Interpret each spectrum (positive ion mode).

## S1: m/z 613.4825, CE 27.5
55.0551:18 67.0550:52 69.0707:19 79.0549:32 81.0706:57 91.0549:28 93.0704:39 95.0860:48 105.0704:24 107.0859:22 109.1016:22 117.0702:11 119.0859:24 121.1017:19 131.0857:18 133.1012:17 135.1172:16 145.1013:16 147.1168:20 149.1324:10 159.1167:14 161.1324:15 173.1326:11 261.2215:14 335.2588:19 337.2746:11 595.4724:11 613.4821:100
C39H65O5+; most likely C39H64O5 as [M+H]+. No structure assigned. Class: Glycerolipids. Estimated probability 0.98.
Peak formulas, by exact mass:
55.0551 C4H7+
67.0550 C5H7+
69.0707 C5H9+
79.0549 C6H7+
81.0706 C6H9+
91.0549 C7H7+
93.0704 C7H9+
95.0860 C7H11+
105.0704 C8H9+
107.0859 C8H11+
109.1016 C8H13+
117.0702 C9H9+
119.0859 C9H11+
121.1017 C9H13+
131.0857 C10H11+
133.1012 C10H13+
135.1172 C10H15+
145.1013 C11H13+
147.1168 C11H15+
149.1324 C11H17+
159.1167 C12H15+
161.1324 C12H17+
173.1326 C13H17+
261.2215 C18H29O+
335.2588 C21H35O3+
337.2746 C21H37O3+
595.4724 C39H63O4+ (H2O lost)
613.4821 C39H65O5+ (precursor)

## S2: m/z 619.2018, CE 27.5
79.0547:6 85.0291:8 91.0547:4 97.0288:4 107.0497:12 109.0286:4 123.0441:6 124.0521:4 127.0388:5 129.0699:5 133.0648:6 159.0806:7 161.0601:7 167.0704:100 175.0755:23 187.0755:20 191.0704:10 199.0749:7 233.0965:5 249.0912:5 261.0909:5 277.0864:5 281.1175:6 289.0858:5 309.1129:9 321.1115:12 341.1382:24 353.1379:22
Composition C30H35O14+; not identified further. Class: 2-arylbenzofuran flavonoids. Estimated probability 0.98.
Peak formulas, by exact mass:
79.0547 C6H7+
85.0291 C4H5O2+
91.0547 C7H7+
97.0288 C5H5O2+
107.0497 C7H7O+
109.0286 C6H5O2+
123.0441 C7H7O2+
127.0388 C6H7O3+
129.0699 C10H9+
133.0648 C9H9O+
159.0806 C11H11O+
161.0601 C10H9O2+
167.0704 C9H11O3+
175.0755 C11H11O2+
187.0755 C12H11O2+
191.0704 C11H11O3+
199.0749 C13H11O2+
233.0965 C17H13O+
249.0912 C17H13O2+
261.0909 C18H13O2+
277.0864 C18H13O3+
281.1175 C18H17O3+
289.0858 C19H13O3+
309.1129 C19H17O4+
321.1115 C20H17O4+
341.1382 C20H21O5+
353.1379 C21H21O5+

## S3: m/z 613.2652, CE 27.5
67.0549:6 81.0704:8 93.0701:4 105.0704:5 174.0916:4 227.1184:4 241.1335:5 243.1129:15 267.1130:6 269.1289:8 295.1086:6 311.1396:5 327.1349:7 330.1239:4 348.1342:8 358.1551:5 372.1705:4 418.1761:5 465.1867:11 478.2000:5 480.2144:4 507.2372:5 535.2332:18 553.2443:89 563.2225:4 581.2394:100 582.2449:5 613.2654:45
C34H37N4O7+; most likely C34H36N4O7 as [M+H]+. No structure assigned. Estimated probability 0.90.
Peak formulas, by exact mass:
67.0549 C5H7+
81.0704 C6H9+
93.0701 C7H9+
105.0704 C8H9+
227.1184 C14H15N2O+
241.1335 C15H17N2O+
243.1129 C14H15N2O2+
267.1130 C16H15N2O2+
269.1289 C16H17N2O2+
295.1086 C17H15N2O3+
311.1396 C18H19N2O3+
327.1349 C18H19N2O4+
330.1239 C20H16N3O2+
348.1342 C20H18N3O3+
358.1551 C22H20N3O2+
372.1705 C23H22N3O2+
418.1761 C24H24N3O4+ (C10H13NO3 lost)
507.2372 C30H35O7+ (C4H2N4 lost)
535.2332 C32H31N4O4+ (C2H6O3 lost)
553.2443 C32H33N4O5+ (C2H4O2 lost)
581.2394 C33H33N4O6+ (CH4O lost)
613.2654 C34H37N4O7+ (precursor)

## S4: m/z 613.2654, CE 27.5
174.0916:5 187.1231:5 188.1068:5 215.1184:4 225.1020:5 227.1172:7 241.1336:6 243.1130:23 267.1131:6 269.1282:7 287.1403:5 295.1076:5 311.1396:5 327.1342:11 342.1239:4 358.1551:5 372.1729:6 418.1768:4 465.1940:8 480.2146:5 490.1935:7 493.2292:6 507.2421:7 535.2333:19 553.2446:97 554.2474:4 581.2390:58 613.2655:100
C34H37N4O7+; most likely C34H36N4O7 as [M+H]+. No structure assigned. Class: Tetrapyrroles and derivatives. Estimated probability 0.91.
Peak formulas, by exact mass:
174.0916 C11H12NO+
187.1231 C12H15N2+
188.1068 C12H14NO+
215.1184 C13H15N2O+
225.1020 C14H13N2O+
227.1172 C14H15N2O+
241.1336 C15H17N2O+
243.1130 C14H15N2O2+
267.1131 C16H15N2O2+
269.1282 C16H17N2O2+
295.1076 C17H15N2O3+
311.1396 C18H19N2O3+
327.1342 C18H19N2O4+
342.1239 C21H16N3O2+
358.1551 C22H20N3O2+
418.1768 C24H24N3O4+ (C10H13NO3 lost)
535.2333 C32H31N4O4+ (C2H6O3 lost)
553.2446 C32H33N4O5+ (C2H4O2 lost)
581.2390 C33H33N4O6+ (CH4O lost)
613.2655 C34H37N4O7+ (precursor)

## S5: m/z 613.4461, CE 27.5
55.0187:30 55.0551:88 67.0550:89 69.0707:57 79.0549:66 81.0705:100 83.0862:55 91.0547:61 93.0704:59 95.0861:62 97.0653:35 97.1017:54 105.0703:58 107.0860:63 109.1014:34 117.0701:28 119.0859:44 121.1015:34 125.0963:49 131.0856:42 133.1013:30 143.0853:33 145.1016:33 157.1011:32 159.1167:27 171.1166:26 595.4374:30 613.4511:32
Composition C38H61O6+; not identified further. Estimated probability 1.00.
Peak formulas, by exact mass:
55.0187 C3H3O+
55.0551 C4H7+
67.0550 C5H7+
69.0707 C5H9+
79.0549 C6H7+
81.0705 C6H9+
83.0862 C6H11+
91.0547 C7H7+
93.0704 C7H9+
95.0861 C7H11+
97.0653 C6H9O+
97.1017 C7H13+
105.0703 C8H9+
107.0860 C8H11+
109.1014 C8H13+
117.0701 C9H9+
119.0859 C9H11+
121.1015 C9H13+
125.0963 C8H13O+
131.0856 C10H11+
133.1013 C10H13+
143.0853 C11H11+
145.1016 C11H13+
157.1011 C12H13+
159.1167 C12H15+
171.1166 C13H15+
595.4374 C38H59O5+ (H2O lost)
613.4511 C38H61O6+ (precursor)

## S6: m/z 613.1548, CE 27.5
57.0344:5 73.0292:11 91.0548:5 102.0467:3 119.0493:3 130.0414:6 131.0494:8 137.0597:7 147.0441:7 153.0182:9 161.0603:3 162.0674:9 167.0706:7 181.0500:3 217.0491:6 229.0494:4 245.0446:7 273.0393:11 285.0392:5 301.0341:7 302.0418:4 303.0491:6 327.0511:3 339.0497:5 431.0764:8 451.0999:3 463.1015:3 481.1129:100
C30H29O14+; most likely C30H28O14 as [M+H]+. No structure assigned. Estimated probability 0.99.
Peak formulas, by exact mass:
57.0344 C3H5O+
73.0292 C3H5O2+
91.0548 C7H7+
131.0494 C9H7O+
137.0597 C8H9O2+
147.0441 C9H7O2+
153.0182 C7H5O4+
167.0706 C9H11O3+
217.0491 C12H9O4+
245.0446 C13H9O5+
273.0393 C14H9O6+
285.0392 C15H9O6+
301.0341 C15H9O7+
339.0497 C18H11O7+
431.0764 C24H15O8+ (C6H14O6 lost)
481.1129 C25H21O10+ (C5H8O4 lost)

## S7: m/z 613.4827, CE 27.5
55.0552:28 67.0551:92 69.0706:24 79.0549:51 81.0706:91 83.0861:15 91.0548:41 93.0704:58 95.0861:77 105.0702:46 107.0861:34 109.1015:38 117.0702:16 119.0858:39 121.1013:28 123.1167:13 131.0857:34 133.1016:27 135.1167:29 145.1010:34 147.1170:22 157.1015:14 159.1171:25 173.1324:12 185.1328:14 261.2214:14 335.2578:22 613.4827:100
C39H65O5+; most likely C39H64O5 as [M+H]+. No structure assigned. Class: Glycerolipids. Estimated probability 0.98.
Peak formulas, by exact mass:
55.0552 C4H7+
67.0551 C5H7+
69.0706 C5H9+
79.0549 C6H7+
81.0706 C6H9+
83.0861 C6H11+
91.0548 C7H7+
93.0704 C7H9+
95.0861 C7H11+
105.0702 C8H9+
107.0861 C8H11+
109.1015 C8H13+
117.0702 C9H9+
119.0858 C9H11+
121.1013 C9H13+
123.1167 C9H15+
131.0857 C10H11+
133.1016 C10H13+
135.1167 C10H15+
145.1010 C11H13+
147.1170 C11H15+
157.1015 C12H13+
159.1171 C12H15+
173.1324 C13H17+
185.1328 C14H17+
261.2214 C18H29O+
335.2578 C21H35O3+
613.4827 C39H65O5+ (precursor)

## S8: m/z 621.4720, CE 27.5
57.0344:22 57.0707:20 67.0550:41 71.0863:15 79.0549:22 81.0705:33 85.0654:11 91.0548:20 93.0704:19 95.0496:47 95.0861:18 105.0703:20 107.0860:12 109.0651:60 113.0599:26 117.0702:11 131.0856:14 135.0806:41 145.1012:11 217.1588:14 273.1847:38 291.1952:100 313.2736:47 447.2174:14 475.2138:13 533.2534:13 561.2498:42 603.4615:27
Composition C37H65O7+; not identified further. Estimated probability 0.93.
Peak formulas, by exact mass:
57.0344 C3H5O+
57.0707 C4H9+
67.0550 C5H7+
71.0863 C5H11+
79.0549 C6H7+
81.0705 C6H9+
85.0654 C5H9O+
91.0548 C7H7+
93.0704 C7H9+
95.0496 C6H7O+
95.0861 C7H11+
105.0703 C8H9+
107.0860 C8H11+
109.0651 C7H9O+
113.0599 C6H9O2+
117.0702 C9H9+
131.0856 C10H11+
135.0806 C9H11O+
145.1012 C11H13+
217.1588 C15H21O+
273.1847 C18H25O2+
291.1952 C18H27O3+
313.2736 C19H37O3+
603.4615 C37H63O6+ (H2O lost)

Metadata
Study organism: Albizia julibrissin
Acquired on: Q Exactive
Title: Reference metabolome of Albizia julibrissin, several tissues, redundant spectra removed
